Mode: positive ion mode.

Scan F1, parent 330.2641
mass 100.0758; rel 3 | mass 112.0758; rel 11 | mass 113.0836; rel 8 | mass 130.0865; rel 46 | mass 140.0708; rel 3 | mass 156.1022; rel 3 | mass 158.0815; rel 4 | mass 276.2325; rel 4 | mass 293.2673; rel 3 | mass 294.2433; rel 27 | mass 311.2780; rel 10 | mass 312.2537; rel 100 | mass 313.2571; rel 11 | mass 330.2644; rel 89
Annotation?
Likely formula C18H35NO4 ([M+H]+, ion C18H36NO4+). Confidence 0.71. It comes off at 5.2 min.
Annotated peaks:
112.0758 = C6H10NO+
130.0865 = C6H12NO2+
276.2325 = C18H30NO+ loss of 3 H2O
294.2433 = C18H32NO2+ loss of 2 H2O
312.2537 = C18H34NO3+ loss of H2O
330.2644 = precursor

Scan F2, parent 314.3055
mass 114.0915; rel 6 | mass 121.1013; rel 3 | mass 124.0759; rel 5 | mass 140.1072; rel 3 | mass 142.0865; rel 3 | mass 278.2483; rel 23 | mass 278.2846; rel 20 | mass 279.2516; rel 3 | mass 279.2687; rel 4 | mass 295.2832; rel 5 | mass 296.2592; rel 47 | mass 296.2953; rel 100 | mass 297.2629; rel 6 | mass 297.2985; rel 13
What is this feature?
Ion formula C19H40NO2+; adduct and structure open. Confidence 0.96. It comes off at 5.9 min.
Annotated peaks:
114.0915 = C6H12NO+
278.2846 = C19H36N+ loss of 2 H2O
279.2687 = C19H35O+ loss of H2O + NH3
296.2953 = C19H38NO+ loss of H2O

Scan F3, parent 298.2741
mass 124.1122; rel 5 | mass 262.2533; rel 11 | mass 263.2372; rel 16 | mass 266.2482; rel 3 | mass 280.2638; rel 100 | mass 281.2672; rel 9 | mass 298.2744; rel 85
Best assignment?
Ion formula C18H36NO2+; adduct and structure open. Confidence 1.00. It comes off at 5.7 min.
Annotated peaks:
124.1122 = C8H14N+
262.2533 = C18H32N+ loss of 2 H2O
263.2372 = C18H31O+ loss of H2O + NH3
280.2638 = C18H34NO+ loss of H2O
298.2744 = precursor

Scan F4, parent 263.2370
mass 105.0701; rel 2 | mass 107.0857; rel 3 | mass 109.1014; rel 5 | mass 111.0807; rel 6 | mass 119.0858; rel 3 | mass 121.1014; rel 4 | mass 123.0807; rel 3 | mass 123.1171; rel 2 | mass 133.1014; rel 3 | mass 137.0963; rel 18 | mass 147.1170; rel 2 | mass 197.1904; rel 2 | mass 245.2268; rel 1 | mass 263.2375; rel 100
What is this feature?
Ion formula C18H31O+; adduct and structure open. Confidence 1.00. It comes off at 5.9 min.
Annotated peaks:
105.0701 = C8H9+
107.0857 = C8H11+
109.1014 = C8H13+
111.0807 = C7H11O+
119.0858 = C9H11+
121.1014 = C9H13+
123.0807 = C8H11O+
123.1171 = C9H15+
133.1014 = C10H13+
137.0963 = C9H13O+
147.1170 = C11H15+
197.1904 = C13H25O+ loss of C5H6
245.2268 = C18H29+ loss of H2O
263.2375 = precursor

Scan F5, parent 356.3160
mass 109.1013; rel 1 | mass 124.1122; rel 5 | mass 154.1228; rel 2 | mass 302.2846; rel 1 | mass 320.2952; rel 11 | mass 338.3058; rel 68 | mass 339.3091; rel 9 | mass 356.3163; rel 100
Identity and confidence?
Likely formula C21H41NO3 ([M+H]+, ion C21H42NO3+). Confidence 0.93. It comes off at 5.8 min.
Annotated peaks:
124.1122 = C8H14N+
320.2952 = C21H38NO+ loss of 2 H2O
338.3058 = C21H40NO2+ loss of H2O
356.3163 = precursor

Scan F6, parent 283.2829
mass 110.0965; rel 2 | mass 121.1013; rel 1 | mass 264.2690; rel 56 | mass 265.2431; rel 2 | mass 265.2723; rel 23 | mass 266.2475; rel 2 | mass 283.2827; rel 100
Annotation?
Unknown. It comes off at 5.8 min.

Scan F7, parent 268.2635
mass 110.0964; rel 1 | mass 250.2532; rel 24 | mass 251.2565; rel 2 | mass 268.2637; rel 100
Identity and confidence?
Ion formula C17H34NO+; adduct and structure open. Confidence 0.99. It comes off at 5.3 min.
Candidates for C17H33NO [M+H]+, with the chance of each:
3-hydroxyheptadecanenitrile, CCCCCCCCCCCCCCC(O)CC#N, p=0.05
CCCC1CCC2CCC(CCCCCC(C)O)N12, p=0.05
something else, p=0.90
Annotated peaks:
250.2532 = C17H32N+ loss of H2O
268.2637 = precursor

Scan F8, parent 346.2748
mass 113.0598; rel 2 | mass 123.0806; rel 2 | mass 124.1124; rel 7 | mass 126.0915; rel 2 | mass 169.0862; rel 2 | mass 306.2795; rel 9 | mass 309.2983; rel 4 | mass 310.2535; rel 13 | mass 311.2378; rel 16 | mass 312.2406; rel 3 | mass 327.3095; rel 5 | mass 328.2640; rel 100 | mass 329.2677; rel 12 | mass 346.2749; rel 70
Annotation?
Ion formula C22H36NO2+; adduct and structure open. Confidence 0.98. It comes off at 5.9 min.
Annotated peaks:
124.1124 = C8H14N+
310.2535 = C22H32N+ loss of 2 H2O
311.2378 = C22H31O+ loss of H2O + NH3
328.2640 = C22H34NO+ loss of H2O
346.2749 = precursor

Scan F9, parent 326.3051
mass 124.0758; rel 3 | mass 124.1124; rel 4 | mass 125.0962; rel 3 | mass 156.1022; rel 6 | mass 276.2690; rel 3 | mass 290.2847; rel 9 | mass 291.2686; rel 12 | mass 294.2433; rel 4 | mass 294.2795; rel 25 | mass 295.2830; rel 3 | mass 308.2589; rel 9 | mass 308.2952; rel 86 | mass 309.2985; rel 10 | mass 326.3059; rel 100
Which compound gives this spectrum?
Ion formula C20H40NO2+; adduct and structure open. Confidence 1.00. It comes off at 6.0 min.
Annotated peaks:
124.1124 = C8H14N+
156.1022 = C8H14NO2+
290.2847 = C20H36N+ loss of 2 H2O
291.2686 = C20H35O+ loss of H2O + NH3
294.2795 = C19H36NO+ loss of CH4O
308.2952 = C20H38NO+ loss of H2O
326.3059 = precursor

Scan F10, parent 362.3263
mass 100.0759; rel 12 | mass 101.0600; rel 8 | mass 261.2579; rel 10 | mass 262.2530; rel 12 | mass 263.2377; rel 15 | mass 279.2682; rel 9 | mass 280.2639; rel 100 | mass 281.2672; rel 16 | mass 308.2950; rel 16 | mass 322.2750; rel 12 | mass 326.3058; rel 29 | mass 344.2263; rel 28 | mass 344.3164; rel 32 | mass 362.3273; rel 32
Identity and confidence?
Ion formula probably C20H44NO4+. Confidence 0.89. It comes off at 5.6 min.
Annotated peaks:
100.0759 = C5H10NO+
101.0600 = C5H9O2+
261.2579 = C19H33+
262.2530 = C18H32N+
263.2377 = C18H31O+ loss of C2H13NO3
279.2682 = C19H35O+ loss of CH9NO3
280.2639 = C18H34NO+ loss of C2H10O3
308.2950 = C20H38NO+ loss of 3 H2O
326.3058 = C20H40NO2+ loss of 2 H2O
344.3164 = C20H42NO3+ loss of H2O
362.3273 = precursor

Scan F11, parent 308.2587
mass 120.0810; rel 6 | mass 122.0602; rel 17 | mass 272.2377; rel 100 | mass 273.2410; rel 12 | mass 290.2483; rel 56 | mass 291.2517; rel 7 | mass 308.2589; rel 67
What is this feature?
Ion formula C19H34NO2+; adduct and structure open. Confidence 1.00. It comes off at 5.6 min.
Annotated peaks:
120.0810 = C8H10N+
122.0602 = C7H8NO+
272.2377 = C19H30N+ loss of 2 H2O
290.2483 = C19H32NO+ loss of H2O
308.2589 = precursor

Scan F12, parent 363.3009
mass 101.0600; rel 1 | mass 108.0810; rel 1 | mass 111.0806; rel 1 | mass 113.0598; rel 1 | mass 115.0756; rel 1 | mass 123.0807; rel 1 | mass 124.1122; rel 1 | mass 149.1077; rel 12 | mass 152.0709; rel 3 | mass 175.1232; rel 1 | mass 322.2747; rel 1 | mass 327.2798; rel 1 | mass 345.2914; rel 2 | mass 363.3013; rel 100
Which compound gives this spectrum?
Ion formula probably C22H39N2O2+. Confidence 0.63. It comes off at 6.0 min.
Annotated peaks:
101.0600 = C5H9O2+
108.0810 = C7H10N+
111.0806 = C7H11O+
113.0598 = C6H9O2+
115.0756 = C6H11O2+
123.0807 = C8H11O+
124.1122 = C8H14N+
149.1077 = C9H13N2+
152.0709 = C8H10NO2+
175.1232 = C11H15N2+
322.2747 = C20H36NO2+ loss of C2H3N
327.2798 = C22H35N2+ loss of 2 H2O
345.2914 = C22H37N2O+ loss of H2O
363.3013 = precursor

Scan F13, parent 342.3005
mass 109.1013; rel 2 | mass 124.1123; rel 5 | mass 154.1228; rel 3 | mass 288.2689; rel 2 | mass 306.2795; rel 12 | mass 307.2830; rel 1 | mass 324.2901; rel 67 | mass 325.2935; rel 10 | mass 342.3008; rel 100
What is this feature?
Likely formula C20H39NO3 ([M+H]+, ion C20H40NO3+). Confidence 0.94. It comes off at 5.5 min.
Annotated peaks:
124.1123 = C8H14N+
306.2795 = C20H36NO+ loss of 2 H2O
324.2901 = C20H38NO2+ loss of H2O
342.3008 = precursor

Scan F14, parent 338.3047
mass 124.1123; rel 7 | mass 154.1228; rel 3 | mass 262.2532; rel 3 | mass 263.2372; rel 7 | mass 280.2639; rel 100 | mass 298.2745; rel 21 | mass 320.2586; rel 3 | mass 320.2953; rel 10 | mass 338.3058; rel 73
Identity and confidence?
Ion formula C21H40NO2+; adduct and structure open. Confidence 0.99. It comes off at 5.9 min.
Annotated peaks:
124.1123 = C8H14N+
263.2372 = C18H31O+ loss of C3H9NO
280.2639 = C18H34NO+ loss of C3H6O
298.2745 = C18H36NO2+ loss of C3H4
320.2953 = C21H38NO+ loss of H2O
338.3058 = precursor

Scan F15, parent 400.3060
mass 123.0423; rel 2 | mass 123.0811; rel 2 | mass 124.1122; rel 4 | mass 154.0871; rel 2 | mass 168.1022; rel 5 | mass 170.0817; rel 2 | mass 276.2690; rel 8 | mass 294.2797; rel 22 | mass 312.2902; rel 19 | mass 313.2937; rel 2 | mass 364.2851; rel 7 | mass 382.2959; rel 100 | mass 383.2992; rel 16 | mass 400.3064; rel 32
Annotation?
Likely formula C22H41NO5 ([M+H]+, ion C22H42NO5+). Confidence 0.71. It comes off at 5.5 min.
Annotated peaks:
168.1022 = C9H14NO2+
276.2690 = C19H34N+
294.2797 = C19H36NO+
312.2902 = C19H38NO2+ loss of C3H4O3
364.2851 = C22H38NO3+ loss of 2 H2O
382.2959 = C22H40NO4+ loss of H2O
400.3064 = precursor

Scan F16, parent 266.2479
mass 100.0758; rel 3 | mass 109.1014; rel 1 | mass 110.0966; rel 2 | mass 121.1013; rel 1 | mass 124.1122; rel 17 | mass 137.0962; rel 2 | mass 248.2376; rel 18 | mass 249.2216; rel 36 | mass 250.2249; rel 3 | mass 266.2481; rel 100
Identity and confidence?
Ion formula C17H32NO+; adduct and structure open. Confidence 0.99. It comes off at 5.4 min.
Annotated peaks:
100.0758 = C5H10NO+
110.0966 = C7H12N+
124.1122 = C8H14N+
137.0962 = C9H13O+
248.2376 = C17H30N+ loss of H2O
249.2216 = C17H29O+ loss of NH3
266.2481 = precursor

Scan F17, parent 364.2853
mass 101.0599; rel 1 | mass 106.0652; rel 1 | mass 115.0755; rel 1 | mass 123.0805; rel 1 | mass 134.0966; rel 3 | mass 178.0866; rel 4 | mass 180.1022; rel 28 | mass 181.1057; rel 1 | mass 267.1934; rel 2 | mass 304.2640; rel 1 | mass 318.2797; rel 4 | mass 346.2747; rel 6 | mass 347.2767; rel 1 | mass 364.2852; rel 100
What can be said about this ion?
Ion formula C22H38NO3+; adduct and structure open. Confidence 0.97. It comes off at 5.4 min.
Annotated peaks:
134.0966 = C9H12N+
178.0866 = C10H12NO2+
180.1022 = C10H14NO2+
318.2797 = C21H36NO+ loss of CH2O2
346.2747 = C22H36NO2+ loss of H2O
364.2852 = precursor

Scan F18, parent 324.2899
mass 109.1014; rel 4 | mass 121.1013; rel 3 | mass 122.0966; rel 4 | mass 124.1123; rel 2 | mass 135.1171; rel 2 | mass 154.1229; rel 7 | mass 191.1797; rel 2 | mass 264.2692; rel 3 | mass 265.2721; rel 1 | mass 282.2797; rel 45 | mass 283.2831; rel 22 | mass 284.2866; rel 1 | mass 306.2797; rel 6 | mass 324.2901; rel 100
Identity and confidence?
Ion formula C20H38NO2+; adduct and structure open. Confidence 0.99. It comes off at 5.7 min.
Annotated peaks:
109.1014 = C8H13+
121.1013 = C9H13+
122.0966 = C8H12N+
135.1171 = C10H15+
154.1229 = C9H16NO+
191.1797 = C14H23+
264.2692 = C18H34N+ loss of C2H4O2
282.2797 = C18H36NO+ loss of C2H2O
306.2797 = C20H36NO+ loss of H2O
324.2901 = precursor

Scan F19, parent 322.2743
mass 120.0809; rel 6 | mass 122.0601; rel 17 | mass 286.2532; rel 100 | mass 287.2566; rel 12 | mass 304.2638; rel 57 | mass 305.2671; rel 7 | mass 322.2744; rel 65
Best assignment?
Likely formula C20H35NO2 ([M+H]+, ion C20H36NO2+). Confidence 0.86. It comes off at 6.0 min.
Annotated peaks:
120.0809 = C8H10N+
122.0601 = C7H8NO+
286.2532 = C20H32N+ loss of 2 H2O
304.2638 = C20H34NO+ loss of H2O
322.2744 = precursor

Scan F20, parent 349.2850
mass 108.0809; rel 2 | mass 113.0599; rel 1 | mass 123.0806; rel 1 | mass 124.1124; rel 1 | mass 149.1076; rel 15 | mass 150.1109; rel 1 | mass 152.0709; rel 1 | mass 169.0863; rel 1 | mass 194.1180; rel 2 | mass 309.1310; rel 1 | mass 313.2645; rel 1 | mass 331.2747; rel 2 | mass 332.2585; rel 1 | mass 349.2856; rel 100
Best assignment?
Ion formula C21H37N2O2+; adduct and structure open. Confidence 0.99. It comes off at 5.7 min.
Annotated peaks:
108.0809 = C7H10N+
113.0599 = C6H9O2+
123.0806 = C8H11O+
124.1124 = C8H14N+
149.1076 = C9H13N2+
152.0709 = C8H10NO2+
194.1180 = C11H16NO2+
313.2645 = C21H33N2+ loss of 2 H2O
331.2747 = C21H35N2O+ loss of H2O
332.2585 = C21H34NO2+ loss of NH3
349.2856 = precursor

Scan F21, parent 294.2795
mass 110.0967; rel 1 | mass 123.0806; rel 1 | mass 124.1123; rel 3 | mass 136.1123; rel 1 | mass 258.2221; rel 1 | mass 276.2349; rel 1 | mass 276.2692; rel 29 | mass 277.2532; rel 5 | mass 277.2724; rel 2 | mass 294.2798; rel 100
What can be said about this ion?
Ion formula C19H36NO+; adduct and structure open. Confidence 0.98. It comes off at 5.7 min.
Annotated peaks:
124.1123 = C8H14N+
136.1123 = C9H14N+
276.2692 = C19H34N+ loss of H2O
277.2532 = C19H33O+ loss of NH3
294.2798 = precursor

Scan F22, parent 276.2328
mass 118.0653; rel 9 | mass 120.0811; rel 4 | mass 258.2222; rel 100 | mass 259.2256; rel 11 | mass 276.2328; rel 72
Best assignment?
Ion formula C18H30NO+; adduct and structure open. Confidence 0.92. It comes off at 5.7 min.
Candidates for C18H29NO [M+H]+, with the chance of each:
2-amino-1-phenyldodecan-1-one, CCCCCCCCCCC(N)C(=O)c1ccccc1, p=0.08
Asperidine A, CCCCCCCC1CC(O)C(Cc2ccccc2)N1, p=0.06
2-amino-1-phenyldodecan-3-one, CCCCCCCCCC(=O)C(N)Cc1ccccc1, p=0.06
something else, p=0.80
Annotated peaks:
118.0653 = C8H8N+
120.0811 = C8H10N+
258.2222 = C18H28N+ loss of H2O
276.2328 = precursor

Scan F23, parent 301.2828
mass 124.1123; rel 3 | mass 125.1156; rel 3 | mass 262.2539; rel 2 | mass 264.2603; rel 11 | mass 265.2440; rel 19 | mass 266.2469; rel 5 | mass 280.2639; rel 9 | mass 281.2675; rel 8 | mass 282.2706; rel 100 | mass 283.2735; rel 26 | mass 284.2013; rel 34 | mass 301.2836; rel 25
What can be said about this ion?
Unknown. It comes off at 5.9 min.

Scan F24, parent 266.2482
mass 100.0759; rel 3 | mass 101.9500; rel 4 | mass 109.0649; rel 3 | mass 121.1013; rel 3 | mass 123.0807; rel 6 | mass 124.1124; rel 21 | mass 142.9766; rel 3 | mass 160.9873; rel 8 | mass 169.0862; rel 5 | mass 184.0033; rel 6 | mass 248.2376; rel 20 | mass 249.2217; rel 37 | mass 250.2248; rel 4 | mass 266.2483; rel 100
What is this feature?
Ion formula C17H32NO+; adduct and structure open. Confidence 0.99. It comes off at 6.0 min.
Annotated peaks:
100.0759 = C5H10NO+
109.0649 = C7H9O+
121.1013 = C9H13+
123.0807 = C8H11O+
124.1124 = C8H14N+
248.2376 = C17H30N+ loss of H2O
249.2217 = C17H29O+ loss of NH3
266.2483 = precursor

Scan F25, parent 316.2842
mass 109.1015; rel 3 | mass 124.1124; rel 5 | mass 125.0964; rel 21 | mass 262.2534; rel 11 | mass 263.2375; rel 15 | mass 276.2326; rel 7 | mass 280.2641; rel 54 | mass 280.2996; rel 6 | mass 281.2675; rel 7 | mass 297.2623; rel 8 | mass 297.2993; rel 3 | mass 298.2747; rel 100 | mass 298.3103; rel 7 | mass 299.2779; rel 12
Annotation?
Likely formula C18H37NO3 ([M+H]+, ion C18H38NO3+). Confidence 0.82. It comes off at 5.7 min.
Candidates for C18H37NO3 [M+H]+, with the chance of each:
Prosopine, CC(O)CCCCCCCCCCC1CCC(O)C(CO)N1, p=0.15
something else, p=0.85
Annotated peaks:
124.1124 = C8H14N+
125.0964 = C8H13O+
262.2534 = C18H32N+ loss of 3 H2O
263.2375 = C18H31O+ loss of 2 H2O + NH3
280.2641 = C18H34NO+ loss of 2 H2O
298.2747 = C18H36NO2+ loss of H2O

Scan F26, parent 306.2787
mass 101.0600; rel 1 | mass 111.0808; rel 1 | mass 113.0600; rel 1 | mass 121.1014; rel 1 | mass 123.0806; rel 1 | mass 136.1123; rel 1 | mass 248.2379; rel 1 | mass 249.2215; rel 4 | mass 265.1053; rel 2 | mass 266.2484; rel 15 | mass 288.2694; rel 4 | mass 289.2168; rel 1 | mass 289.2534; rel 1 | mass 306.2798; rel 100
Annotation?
Ion formula C20H36NO+; adduct and structure open. Confidence 1.00. It comes off at 5.5 min.
Annotated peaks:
111.0808 = C7H11O+
121.1014 = C9H13+
123.0806 = C8H11O+
136.1123 = C9H14N+
248.2379 = C17H30N+ loss of C3H6O
249.2215 = C17H29O+ loss of C3H7N
266.2484 = C17H32NO+ loss of C3H4
288.2694 = C20H34N+ loss of H2O
289.2534 = C20H33O+ loss of NH3
306.2798 = precursor

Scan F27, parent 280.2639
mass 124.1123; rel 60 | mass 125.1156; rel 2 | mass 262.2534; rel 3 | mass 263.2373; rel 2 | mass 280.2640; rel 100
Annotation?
Ion formula C18H34NO+; adduct and structure open. Confidence 0.99. It comes off at 5.6 min.
Annotated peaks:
124.1123 = C8H14N+
262.2534 = C18H32N+ loss of H2O
280.2640 = precursor

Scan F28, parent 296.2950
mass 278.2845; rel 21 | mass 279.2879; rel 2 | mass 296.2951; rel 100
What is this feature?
Ion formula C19H38NO+; adduct and structure open. Confidence 1.00. It comes off at 6.0 min.
Annotated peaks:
278.2845 = C19H36N+ loss of H2O
296.2951 = precursor

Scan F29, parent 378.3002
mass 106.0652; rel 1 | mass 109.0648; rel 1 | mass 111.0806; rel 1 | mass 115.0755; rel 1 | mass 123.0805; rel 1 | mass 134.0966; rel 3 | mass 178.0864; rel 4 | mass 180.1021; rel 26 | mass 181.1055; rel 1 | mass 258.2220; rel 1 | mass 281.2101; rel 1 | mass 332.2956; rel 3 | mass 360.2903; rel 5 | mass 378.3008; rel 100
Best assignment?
Ion formula C23H40NO3+; adduct and structure open. Confidence 0.97. It comes off at 5.9 min.
Annotated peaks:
134.0966 = C9H12N+
178.0864 = C10H12NO2+
180.1021 = C10H14NO2+
332.2956 = C22H38NO+ loss of CH2O2
360.2903 = C23H38NO2+ loss of H2O
378.3008 = precursor

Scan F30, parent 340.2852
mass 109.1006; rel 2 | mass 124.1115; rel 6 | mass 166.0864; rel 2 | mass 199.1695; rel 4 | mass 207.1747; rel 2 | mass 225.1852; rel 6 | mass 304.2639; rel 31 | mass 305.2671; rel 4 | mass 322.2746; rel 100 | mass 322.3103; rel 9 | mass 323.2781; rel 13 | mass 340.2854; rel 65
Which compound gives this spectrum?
Likely formula C20H37NO3 ([M+H]+, ion C20H38NO3+). Confidence 0.86. It comes off at 5.3 min.
Annotated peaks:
124.1115 = C8H14N+
225.1852 = C14H25O2+
304.2639 = C20H34NO+ loss of 2 H2O
322.2746 = C20H36NO2+ loss of H2O
340.2854 = precursor

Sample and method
Organism or sample type: Streptomyces sp.
Mass spectrometer: Q Exactive
Medium: ISP-2 agar
Material: culture extract
Extract: methanol
Time: 14 days
Method: C18 reversed phase, positive mode DDA, Q Exactive
Study: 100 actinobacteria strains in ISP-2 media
